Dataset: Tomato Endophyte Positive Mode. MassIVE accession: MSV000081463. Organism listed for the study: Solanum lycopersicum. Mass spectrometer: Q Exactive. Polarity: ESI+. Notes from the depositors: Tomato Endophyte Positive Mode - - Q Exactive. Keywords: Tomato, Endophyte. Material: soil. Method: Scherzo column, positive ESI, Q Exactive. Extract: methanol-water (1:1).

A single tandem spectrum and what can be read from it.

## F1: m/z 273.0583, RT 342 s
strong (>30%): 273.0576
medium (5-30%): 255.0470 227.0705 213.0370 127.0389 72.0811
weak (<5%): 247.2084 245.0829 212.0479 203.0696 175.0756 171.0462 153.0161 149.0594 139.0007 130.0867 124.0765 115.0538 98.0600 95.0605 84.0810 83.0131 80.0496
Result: Likely formula C9H14O8 ([M+Na]+, ion C9H14NaO8+).
Peak formulas, by exact mass: 83.0131 = C4H3O2+; 127.0389 = C6H7O3+; 139.0007 = C4H4NaO4+; 153.0161 = C5H6NaO4+; 213.0370 = C7H10NaO6+; 255.0470 = C9H12NaO7+; 273.0576 = C9H14NaO8+ (precursor)
